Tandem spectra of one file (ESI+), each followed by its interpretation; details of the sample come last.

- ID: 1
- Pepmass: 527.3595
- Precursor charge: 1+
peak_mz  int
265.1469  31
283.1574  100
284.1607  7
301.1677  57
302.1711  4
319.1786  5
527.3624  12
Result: No annotation. Retention time: 337 s.

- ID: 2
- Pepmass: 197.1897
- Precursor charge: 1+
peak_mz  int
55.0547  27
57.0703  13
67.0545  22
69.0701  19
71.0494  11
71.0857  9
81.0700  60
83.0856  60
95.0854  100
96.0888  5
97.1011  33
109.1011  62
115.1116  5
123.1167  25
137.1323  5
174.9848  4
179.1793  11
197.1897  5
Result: Composition C13H25O+; not identified further. Retention time: 344 s.
Fragment ions: 55.0547: C4H7+; 57.0703: C4H9+; 67.0545: C5H7+; 69.0701: C5H9+; 71.0494: C4H7O+; 71.0857: C5H11+; 81.0700: C6H9+; 83.0856: C6H11+; 95.0854: C7H11+; 97.1011: C7H13+; 109.1011: C8H13+ loss of C5H12O; 115.1116: C7H15O+ loss of C6H10; 123.1167: C9H15+ loss of C4H10O; 137.1323: C10H17+ loss of C3H8O; 179.1793: C13H23+ loss of H2O; 197.1897: C13H25O+ precursor

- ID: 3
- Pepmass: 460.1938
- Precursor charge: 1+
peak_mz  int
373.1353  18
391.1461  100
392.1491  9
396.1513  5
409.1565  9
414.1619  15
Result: No confident match or formula. Retention time: 311 s.

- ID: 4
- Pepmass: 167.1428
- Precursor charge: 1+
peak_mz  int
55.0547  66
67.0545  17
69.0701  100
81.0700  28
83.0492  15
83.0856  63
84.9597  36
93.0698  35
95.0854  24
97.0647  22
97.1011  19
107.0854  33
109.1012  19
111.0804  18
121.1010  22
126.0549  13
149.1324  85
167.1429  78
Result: Composition C11H19O+; not identified further. Retention time: 338 s.
Fragment ions: 55.0547: C4H7+; 67.0545: C5H7+; 69.0701: C5H9+ loss of C6H10O; 81.0700: C6H9+ loss of C5H10O; 83.0492: C5H7O+ loss of C6H12; 83.0856: C6H11+ loss of C5H8O; 93.0698: C7H9+ loss of C4H10O; 95.0854: C7H11+ loss of C4H8O; 97.0647: C6H9O+ loss of C5H10; 97.1011: C7H13+ loss of C4H6O; 107.0854: C8H11+ loss of C3H8O; 109.1012: C8H13+ loss of C3H6O; 111.0804: C7H11O+ loss of C4H8; 121.1010: C9H13+ loss of C2H6O; 149.1324: C11H17+ loss of H2O; 167.1429: C11H19O+ precursor

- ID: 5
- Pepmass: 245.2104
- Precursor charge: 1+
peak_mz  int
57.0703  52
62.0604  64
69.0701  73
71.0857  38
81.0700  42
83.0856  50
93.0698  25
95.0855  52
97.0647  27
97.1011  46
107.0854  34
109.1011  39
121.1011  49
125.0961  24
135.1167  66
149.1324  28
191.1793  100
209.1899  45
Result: C14H29O3+; most likely C14H28O3 as [M+H]+. No structure assigned. Likely class: Fatty Acyls. Retention time: 338 s.
Ranked candidates for C14H28O3 [M+H]+: 14-hydroxytetradecanoate, O=C(O)CCCCCCCCCCCCCO, p=0.18; hydroxytetradecanoate, CCCCCCCCCCCC(O)CC(=O)O, p=0.06; none of these, p=0.76
Fragment ions: 57.0703: C4H9+; 69.0701: C5H9+; 71.0857: C5H11+; 81.0700: C6H9+; 83.0856: C6H11+; 93.0698: C7H9+; 95.0855: C7H11+; 97.0647: C6H9O+; 97.1011: C7H13+; 107.0854: C8H11+; 109.1011: C8H13+; 121.1011: C9H13+; 125.0961: C8H13O+; 149.1324: C11H17+ loss of C3H12O3; 191.1793: C14H23+ loss of 3 H2O; 209.1899: C14H25O+ loss of 2 H2O

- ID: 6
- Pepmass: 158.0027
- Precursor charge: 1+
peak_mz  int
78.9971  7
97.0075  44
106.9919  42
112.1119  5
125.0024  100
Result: Not annotated. Retention time: 342 s.

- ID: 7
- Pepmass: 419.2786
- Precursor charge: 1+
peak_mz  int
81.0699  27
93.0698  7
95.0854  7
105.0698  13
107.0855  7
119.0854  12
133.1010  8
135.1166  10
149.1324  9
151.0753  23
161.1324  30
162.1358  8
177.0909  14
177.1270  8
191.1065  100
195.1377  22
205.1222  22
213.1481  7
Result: Composition C25H39O5+; not identified further. Retention time: 332 s.
Fragment ions: 81.0699: C6H9+; 93.0698: C7H9+; 95.0854: C7H11+; 105.0698: C8H9+; 107.0855: C8H11+; 119.0854: C9H11+; 135.1166: C10H15+; 149.1324: C11H17+; 151.0753: C9H11O2+; 161.1324: C12H17+; 177.0909: C11H13O2+; 177.1270: C12H17O+; 191.1065: C12H15O2+; 195.1377: C12H19O2+; 205.1222: C13H17O2+; 213.1481: C12H21O3+

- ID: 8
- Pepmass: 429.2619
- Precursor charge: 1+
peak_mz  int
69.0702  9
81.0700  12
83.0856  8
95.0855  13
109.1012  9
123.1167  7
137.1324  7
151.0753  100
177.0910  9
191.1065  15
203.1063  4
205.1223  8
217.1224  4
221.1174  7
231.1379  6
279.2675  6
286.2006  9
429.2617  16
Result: Composition C24H38NaO5+; not identified further. Another ion of the same compound would help confirm this. Retention time: 343 s.
Fragment ions: 69.0702: C5H9+; 81.0700: C6H9+; 83.0856: C6H11+; 95.0855: C7H11+; 109.1012: C8H13+; 123.1167: C9H15+; 137.1324: C10H17+; 151.0753: C9H11O2+; 177.0910: C11H13O2+; 191.1065: C12H15O2+; 203.1063: C13H15O2+; 205.1223: C13H17O2+; 217.1224: C14H17O2+; 221.1174: C13H17O3+; 231.1379: C15H19O2+; 279.2675: C19H35O+; 429.2617: C24H38NaO5+ precursor

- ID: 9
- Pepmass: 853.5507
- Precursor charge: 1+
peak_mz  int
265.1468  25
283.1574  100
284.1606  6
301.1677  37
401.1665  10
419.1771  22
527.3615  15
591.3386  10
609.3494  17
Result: No confident match or formula. Retention time: 337 s.

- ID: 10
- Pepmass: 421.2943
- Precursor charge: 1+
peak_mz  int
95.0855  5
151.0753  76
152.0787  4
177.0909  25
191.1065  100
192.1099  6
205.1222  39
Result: Composition C25H41O5+; not identified further. Retention time: 347 s.
Fragment ions: 95.0855: C7H11+; 151.0753: C9H11O2+; 177.0909: C11H13O2+; 191.1065: C12H15O2+; 205.1222: C13H17O2+

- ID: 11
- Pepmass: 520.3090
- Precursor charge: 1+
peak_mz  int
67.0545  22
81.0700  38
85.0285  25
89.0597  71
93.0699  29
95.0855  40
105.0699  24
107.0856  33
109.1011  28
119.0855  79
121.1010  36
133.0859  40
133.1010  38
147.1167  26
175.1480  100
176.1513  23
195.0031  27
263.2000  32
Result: Composition C23H47NNaO10+; not identified further. Another ion of the same compound would help confirm this. Retention time: 342 s.
Fragment ions: 67.0545: C5H7+; 81.0700: C6H9+; 85.0285: C4H5O2+; 89.0597: C4H9O2+; 93.0699: C7H9+; 95.0855: C7H11+; 105.0699: C8H9+; 107.0856: C8H11+; 109.1011: C8H13+; 119.0855: C9H11+; 121.1010: C9H13+; 147.1167: C11H15+; 175.1480: C13H19+; 263.2000: C17H27O2+

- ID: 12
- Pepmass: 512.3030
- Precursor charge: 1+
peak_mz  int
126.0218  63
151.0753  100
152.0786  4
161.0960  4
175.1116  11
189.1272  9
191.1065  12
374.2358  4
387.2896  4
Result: C27H46NO6S+; most likely C27H45NO6S as [M+H]+. No structure assigned. Retention time: 322 s.
Ranked candidates for C27H45NO6S [M+H]+: Cc1c(O)cc2c(c1C)OC(C)(CCCC(C)CCCC(C)CCC(=O)NCCS(=O)(=O)O)CC2 (in silico), p=0.17; none of these, p=0.83
Fragment ions: 126.0218: C2H8NO3S+; 151.0753: C9H11O2+; 161.0960: C11H13O+; 175.1116: C12H15O+; 189.1272: C13H17O+; 191.1065: C12H15O2+; 374.2358: C19H36NO4S+; 387.2896: C25H39O3+

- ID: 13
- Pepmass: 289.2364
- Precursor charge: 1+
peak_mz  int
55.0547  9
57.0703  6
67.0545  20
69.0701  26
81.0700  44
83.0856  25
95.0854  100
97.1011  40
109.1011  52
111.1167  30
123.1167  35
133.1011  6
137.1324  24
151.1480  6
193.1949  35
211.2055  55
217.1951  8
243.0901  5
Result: C16H33O4+; most likely C16H32O4 as [M+H]+. No structure assigned. Retention time: 321 s.
Fragment ions: 55.0547: C4H7+; 57.0703: C4H9+; 67.0545: C5H7+; 69.0701: C5H9+; 81.0700: C6H9+; 83.0856: C6H11+; 95.0854: C7H11+; 97.1011: C7H13+; 109.1011: C8H13+; 111.1167: C8H15+; 123.1167: C9H15+; 137.1324: C10H17+; 151.1480: C11H19+; 193.1949: C14H25+ loss of C2H8O4; 211.2055: C14H27O+ loss of C2H6O3; 217.1951: C16H25+ loss of H8O4

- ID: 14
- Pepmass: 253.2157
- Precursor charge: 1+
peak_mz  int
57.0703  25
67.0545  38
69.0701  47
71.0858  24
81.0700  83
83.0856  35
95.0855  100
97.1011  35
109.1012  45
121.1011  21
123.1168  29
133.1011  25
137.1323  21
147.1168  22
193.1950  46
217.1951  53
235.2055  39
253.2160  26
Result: Composition C16H29O2+; not identified further. Likely class: Fatty Acyls. Retention time: 321 s.
Fragment ions: 57.0703: C4H9+; 67.0545: C5H7+; 69.0701: C5H9+; 71.0858: C5H11+; 81.0700: C6H9+; 83.0856: C6H11+; 95.0855: C7H11+; 97.1011: C7H13+; 109.1012: C8H13+; 121.1011: C9H13+; 123.1168: C9H15+; 137.1323: C10H17+; 193.1950: C14H25+ loss of C2H4O2; 217.1951: C16H25+ loss of 2 H2O; 235.2055: C16H27O+ loss of H2O; 253.2160: C16H29O2+ precursor

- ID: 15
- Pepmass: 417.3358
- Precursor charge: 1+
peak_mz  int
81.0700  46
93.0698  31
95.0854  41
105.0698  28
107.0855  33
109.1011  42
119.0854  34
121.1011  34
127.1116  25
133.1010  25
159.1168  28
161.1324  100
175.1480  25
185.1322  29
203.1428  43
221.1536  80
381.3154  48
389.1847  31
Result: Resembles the [M+H-H2O]+ spectrum of 24-oxocholesterol (LMST01010133) (CC(C)C(=O)CCC(C)C1CCC2C3CC=C4CC(O)CCC4(C)C3CCC12C, m/z 383.3308); the precursor differs by +H2O2. That gives C27H45O3+. The scaffold is a hypothesis. Retention time: 323 s.
Fragment ions: 81.0700: C6H9+; 93.0698: C7H9+; 95.0854: C7H11+; 105.0698: C8H9+; 107.0855: C8H11+; 109.1011: C8H13+; 119.0854: C9H11+; 121.1011: C9H13+; 127.1116: C8H15O+; 159.1168: C12H15+; 161.1324: C12H17+; 175.1480: C13H19+; 185.1322: C14H17+; 221.1536: C14H21O2+

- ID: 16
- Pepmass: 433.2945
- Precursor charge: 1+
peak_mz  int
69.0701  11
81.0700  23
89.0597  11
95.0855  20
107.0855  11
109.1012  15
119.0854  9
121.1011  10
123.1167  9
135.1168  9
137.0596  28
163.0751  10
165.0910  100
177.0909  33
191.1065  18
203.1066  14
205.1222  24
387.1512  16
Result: Composition C26H41O5+; not identified further. Retention time: 335 s.
Fragment ions: 69.0701: C5H9+; 81.0700: C6H9+; 95.0855: C7H11+; 107.0855: C8H11+; 109.1012: C8H13+; 119.0854: C9H11+; 121.1011: C9H13+; 123.1167: C9H15+; 135.1168: C10H15+; 137.0596: C8H9O2+; 163.0751: C10H11O2+; 165.0910: C10H13O2+; 177.0909: C11H13O2+; 191.1065: C12H15O2+; 203.1066: C13H15O2+; 205.1222: C13H17O2+

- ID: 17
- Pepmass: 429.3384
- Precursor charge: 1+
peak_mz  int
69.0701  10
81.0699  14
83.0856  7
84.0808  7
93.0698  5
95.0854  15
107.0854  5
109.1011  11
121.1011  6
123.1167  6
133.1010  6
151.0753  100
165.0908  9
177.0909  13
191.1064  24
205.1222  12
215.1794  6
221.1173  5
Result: Composition C28H45O3+; not identified further. Likely class: Prenol lipids. Retention time: 345 s.
Ranked candidates: 13'-Carboxy-gamma-tocopherol, Cc1c(O)cc2c(c1C)OC(C)(CCCC(C)CCCC(C)CCCC(C)C(=O)O)CC2 as [M+H-H2O]+, p=0.14; CC(C)=CCCC(C)=CCCC(C)=CCCC(C)(O)CCc1cc(O)c(C)c(C)c1O as [M+H]+, p=0.05; CC(C)=CCCC(C)=CCCC(C)=CCCC(C)(O)CCc1c(C)c(O)cc(C)c1O as [M+H]+, p=0.04; none of these, p=0.77
Fragment ions: 69.0701: C5H9+; 81.0699: C6H9+; 83.0856: C6H11+; 93.0698: C7H9+; 95.0854: C7H11+; 107.0854: C8H11+; 109.1011: C8H13+; 121.1011: C9H13+; 123.1167: C9H15+; 151.0753: C9H11O2+; 165.0908: C10H13O2+; 177.0909: C11H13O2+; 191.1064: C12H15O2+; 205.1222: C13H17O2+; 215.1794: C16H23+; 221.1173: C13H17O3+

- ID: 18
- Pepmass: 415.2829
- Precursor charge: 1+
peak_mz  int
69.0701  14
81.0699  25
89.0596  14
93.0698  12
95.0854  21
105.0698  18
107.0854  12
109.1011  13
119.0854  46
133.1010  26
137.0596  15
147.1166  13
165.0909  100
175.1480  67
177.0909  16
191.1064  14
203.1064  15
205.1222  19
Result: C24H40NaO4+; most likely C24H40O4 as [M+Na]+. No structure assigned. Retention time: 339 s.
Fragment ions: 69.0701: C5H9+; 81.0699: C6H9+; 93.0698: C7H9+; 95.0854: C7H11+; 105.0698: C8H9+; 107.0854: C8H11+; 109.1011: C8H13+; 119.0854: C9H11+; 137.0596: C8H9O2+; 147.1166: C11H15+; 165.0909: C10H13O2+; 175.1480: C13H19+; 177.0909: C11H13O2+; 191.1064: C12H15O2+; 203.1064: C13H15O2+; 205.1222: C13H17O2+

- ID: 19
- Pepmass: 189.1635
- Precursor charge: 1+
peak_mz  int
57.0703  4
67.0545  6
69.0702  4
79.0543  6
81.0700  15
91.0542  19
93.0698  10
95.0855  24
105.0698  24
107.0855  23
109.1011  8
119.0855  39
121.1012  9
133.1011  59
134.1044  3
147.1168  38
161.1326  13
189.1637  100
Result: Composition C14H21+; not identified further. Retention time: 315 s.
Ranked candidates for C14H22O [M+H-H2O]+: C=C(C)C1CCC2(C)CCC(O)C=C2C1, p=0.09; CC1(O)CCC2C=CCC3C(C21)C3(C)C (in silico), p=0.03; CC1=CC2(C=CC(C)O2)C(C(C)C)CC1, p=0.03; none of these, p=0.85
Fragment ions: 57.0703: C4H9+; 67.0545: C5H7+; 69.0702: C5H9+; 79.0543: C6H7+; 81.0700: C6H9+; 91.0542: C7H7+ loss of C7H14; 93.0698: C7H9+ loss of C7H12; 95.0855: C7H11+ loss of C7H10; 105.0698: C8H9+ loss of C6H12; 107.0855: C8H11+ loss of C6H10; 109.1011: C8H13+ loss of C6H8; 119.0855: C9H11+ loss of C5H10; 121.1012: C9H13+ loss of C5H8; 147.1168: C11H15+ loss of C3H6; 161.1326: C12H17+ loss of C2H4; 189.1637: C14H21+ precursor

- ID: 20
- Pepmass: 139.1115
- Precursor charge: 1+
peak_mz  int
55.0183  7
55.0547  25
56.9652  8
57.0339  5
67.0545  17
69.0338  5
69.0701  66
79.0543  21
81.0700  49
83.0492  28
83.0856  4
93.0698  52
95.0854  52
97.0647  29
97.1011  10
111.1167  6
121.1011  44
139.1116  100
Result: Composition C9H15O+; not identified further. Retention time: 338 s.
Fragment ions: 55.0183: C3H3O+ loss of C6H12; 55.0547: C4H7+ loss of C5H8O; 57.0339: C3H5O+ loss of C6H10; 67.0545: C5H7+ loss of C4H8O; 69.0338: C4H5O+ loss of C5H10; 69.0701: C5H9+ loss of C4H6O; 79.0543: C6H7+ loss of C3H8O; 81.0700: C6H9+ loss of C3H6O; 83.0492: C5H7O+ loss of C4H8; 83.0856: C6H11+ loss of C3H4O; 93.0698: C7H9+ loss of C2H6O; 95.0854: C7H11+ loss of C2H4O; 97.0647: C6H9O+ loss of C3H6; 97.1011: C7H13+ loss of C2H2O; 111.1167: C8H15+ loss of CO; 121.1011: C9H13+ loss of H2O; 139.1116: C9H15O+ precursor

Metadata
Source: Homo sapiens
Acquired on: Q Exactive
Study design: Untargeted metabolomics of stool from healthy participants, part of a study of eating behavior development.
Material: stool
Clinical group: healthy
Method: C18 RP-UHPLC, Q Exactive, positive mode
Extract: ethanol-water (9:1)
Dataset: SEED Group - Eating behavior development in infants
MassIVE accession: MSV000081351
